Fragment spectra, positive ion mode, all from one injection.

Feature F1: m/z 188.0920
97.1012 (8, C7H13+ (CHNO4 lost)), 98.0964 (9, C6H12N+ (C2H2O4 lost)), 107.0855 (11), 114.0550 (70, C5H8NO2+ (C3H6O2 lost)), 125.0961 (14), 135.0804 (9), 142.0863 (100, C7H12NO2+ (CH2O2 lost)), 142.1225 (8), 153.0910 (8), 170.1176 (37)
Interpretation: Ion C8H14NO4+, likely [M+H]+ of C8H13NO4; structure open. Retention 2.4 min.

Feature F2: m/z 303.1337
84.0809 (5, C5H10N+), 86.0965 (4, C5H12N+), 122.0838 (8, C7H10N2+•), 138.0550 (13, C7H8NO2+ (C9H11NO2 lost)), 144.1019 (24, C7H14NO2+ (C9H5NO2 lost)), 184.1113 (2, C13H14N+ (C3H5NO4 lost)), 213.1386 (47, C14H17N2+ (C2H2O4 lost)), 227.1255 (7), 259.1440 (37, C15H19N2O2+ (CO2 lost)), 303.1339 (100, C16H19N2O4+ (precursor))
Interpretation: Ion C16H19N2O4+, likely [M+H]+ of C16H18N2O4; structure open. Retention 2.3 min.

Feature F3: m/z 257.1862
86.0965 (16, C5H12N+ (C8H13NO3 lost)), 98.0600 (44, C5H8NO+ (C8H17NO2 lost)), 98.0964 (26, C6H12N+ (C7H13NO3 lost)), 112.1119 (8, C7H14N+ (C6H11NO3 lost)), 116.1069 (5, C6H14NO+ (C7H11NO2 lost)), 126.0549 (26, C6H8NO2+ (C7H17NO lost)), 144.1019 (100, C7H14NO2+ (C6H11NO lost)), 211.1441 (13, C11H19N2O2+ (C2H6O lost)), 240.2321 (4), 257.1869 (9, C13H25N2O3+ (precursor))
Interpretation: Ion C13H25N2O3+, likely [M+H]+ of C13H24N2O3; structure open. Class: Carboxylic acids and derivatives. Retention 2.4 min.

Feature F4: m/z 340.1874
84.0445 (21, C4H6NO+), 86.0965 (73, C5H12N+), 98.0601 (43, C5H8NO+), 116.0706 (100, C5H10NO2+), 126.0549 (52, C6H8NO2+), 132.1019 (64, C6H14NO2+), 181.0970 (100, C9H13N2O2+ (C7H13NO3 lost)), 197.1285 (59, C10H17N2O2+ (C6H9NO3 lost)), 209.0919 (60, C10H13N2O3+ (C6H13NO2 lost)), 340.1856 (25, C16H26N3O5+ (precursor))
Interpretation: Ion C16H26N3O5+, likely [M+H]+ of C16H25N3O5; structure open. Retention 2.4 min.
Structure candidates for C16H25N3O5 [M+H]+, most likely first: CCC(C)C(NC(=O)C1CCC(=O)N1)C(=O)N1CCCC1C(=O)O: 0.19; CC(C)CC(NC(=O)C1CCC(=O)N1)C(=O)N1CCCC1C(=O)O: 0.13; not listed: 0.68

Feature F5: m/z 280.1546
86.0966 (7, C5H12N+ (C10H10O4 lost)), 88.0394 (21, C3H6NO2+ (C12H16O2 lost)), 98.0964 (26, C6H12N+ (C9H10O4 lost)), 116.1070 (26, C6H14NO+ (C9H8O3 lost)), 120.0807 (11, C8H10N+ (C7H12O4 lost)), 144.1018 (100, C7H14NO2+ (C8H8O2 lost)), 166.0475 (4), 188.1433 (27, C13H18N+ (C2H4O4 lost)), 234.1488 (57, C14H20NO2+ (CH2O2 lost)), 280.1550 (49, C15H22NO4+ (precursor))
Interpretation: The ion is C15H22NO4+. Class: Carboxylic acids and derivatives. Retention 2.4 min.

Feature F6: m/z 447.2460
132.1017 (30, C6H14NO2+), 157.0972 (47, C7H13N2O2+), 175.1076 (29, C7H15N2O3+), 197.0919 (100, C9H13N2O3+), 203.1022 (37, C8H15N2O4+), 233.1496 (78, C10H21N2O4+), 270.1447 (51, C12H20N3O4+ (C7H15NO4 lost)), 298.1397 (78, C13H20N3O5+ (C6H15NO3 lost)), 298.1761 (88, C14H24N3O4+ (C5H11NO4 lost)), 411.2234 (55, C19H31N4O6+ (2 H2O lost))
Interpretation: Ion C19H35N4O8+, likely [M+H]+ of C19H34N4O8; structure open. Another ion of the same compound would help confirm this. Retention 2.4 min.

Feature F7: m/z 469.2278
116.0707 (5, C5H10NO2+), 229.1547 (15, C11H21N2O3+), 237.0845 (7, C9H14N2NaO4+), 245.1125 (10, C10H17N2O5+), 255.0950 (27), 294.1427 (4, C12H21N3NaO4+ (C7H13NO4 lost)), 312.1164 (14, C11H19N3NaO6+ (C8H15NO2 lost)), 338.1322 (9, C13H21N3NaO6+ (C6H13NO2 lost)), 356.1428 (68), 469.2269 (100, C19H34N4NaO8+ (precursor))
Interpretation: Ion C19H34N4NaO8+, likely [M+Na]+ of C19H34N4O8; structure open. Retention 2.4 min.

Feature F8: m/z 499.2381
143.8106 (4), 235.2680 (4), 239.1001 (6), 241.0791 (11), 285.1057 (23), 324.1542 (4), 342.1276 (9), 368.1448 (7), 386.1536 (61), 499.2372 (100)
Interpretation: No annotation. Retention 2.4 min.

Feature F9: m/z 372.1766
84.0445 (59, C4H6NO+), 86.0965 (96, C5H12N+), 102.0549 (7, C4H8NO2+), 129.0659 (8, C5H9N2O2+), 132.1019 (100, C6H14NO2+), 167.0814 (12, C8H11N2O2+), 195.0763 (23, C9H11N2O3+ (C7H15NO4 lost)), 213.0868 (16, C9H13N2O4+ (C7H13NO3 lost)), 241.0818 (20, C10H13N2O5+ (C6H13NO2 lost)), 243.1339 (9, C11H19N2O4+ (C5H7NO3 lost))
Interpretation: The ion is C16H26N3O7+. Class: Carboxylic acids and derivatives. Retention 2.3 min.
Structure candidates for C16H27N3O8 [M+H-H2O]+, most likely first: Glu-Glu-Leu, CC(C)CC(NC(=O)C(CCC(=O)O)NC(=O)C(N)CCC(=O)O)C(=O)O: 0.10; Glu-Glu-Ile, CCC(C)C(NC(=O)C(CCC(=O)O)NC(=O)C(N)CCC(=O)O)C(=O)O: 0.04; not listed: 0.86

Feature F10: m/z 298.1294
140.1433 (25), 142.0501 (25, C6H8NO3+ (C8H12O3 lost)), 188.1065 (17, C12H14NO+ (C2H6O5 lost)), 198.0912 (21, C13H12NO+ (CH8O5 lost)), 216.1019 (100, C13H14NO2+ (CH6O4 lost)), 229.0273 (16), 234.1129 (53, C13H16NO3+ (CH2O2 + H2O lost)), 244.0975 (24, C14H14NO3+ (3 H2O lost)), 262.1075 (69, C14H16NO4+ (2 H2O lost)), 280.1174 (19, C14H18NO5+ (H2O lost))
Interpretation: Ion C14H20NO6+, likely [M+H]+ of C14H19NO6; structure open. Retention 2.4 min.

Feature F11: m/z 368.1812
128.0705 (100, C6H10NO2+), 156.0654 (21, C7H10NO3+), 225.1234 (18, C11H17N2O3+ (C6H9NO3 lost)), 253.1182 (19, C12H17N2O4+ (C5H9NO2 lost)), 368.1799 (2, C17H26N3O6+ (precursor))
Interpretation: Ion C17H26N3O6+, likely [M+H]+ of C17H25N3O6; structure open. Class: Carboxylic acids and derivatives. Retention 2.3 min.
Structure candidates for C17H25N3O6 [M+H]+, most likely first: COC(=O)N1CCCC1C(=O)N1CCCC1C(=O)N1CCCC1C(=O)O (in silico): 0.17; not listed: 0.83

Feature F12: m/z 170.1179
79.0544 (40, C6H7+ (C3H9NO2 lost)), 83.0857 (59, C6H11+ (C3H5NO2 lost)), 97.1012 (96, C7H13+ (C2H3NO2 lost)), 107.0855 (95, C8H11+ (CH5NO2 lost)), 124.1120 (54, C8H14N+ (CH2O2 lost)), 125.0961 (100, C8H13O+ (CH3NO lost)), 135.0803 (46, C9H11O+ (H2O + NH3 lost)), 142.1226 (31, C8H16NO+ (CO lost)), 153.0910 (23, C9H13O2+ (NH3 lost)), 170.1174 (88, C9H16NO2+ (precursor))
Interpretation: The ion is C9H16NO2+. Retention 2.4 min.

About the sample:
Sample origin: Tunicata
MS platform: Q Exactive
Preparation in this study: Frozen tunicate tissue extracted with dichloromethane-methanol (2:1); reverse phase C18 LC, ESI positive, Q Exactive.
Study design: Didemnid tunicates were collected around Algoa Bay, extracted for untargeted LC-MS/MS. The data were used for feature-based molecular networking and GNPS ion identity networking to explore natural products across tunicate species and sites.
Sample metadata: method: C18 reverse phase, ESI positive, Q Exactive; strain: Didemnum sp - Orange; material: tunicate tissue; extract: dichloromethane-methanol (2:1)
Data set: IIN OSU South African Tunicate samples curated
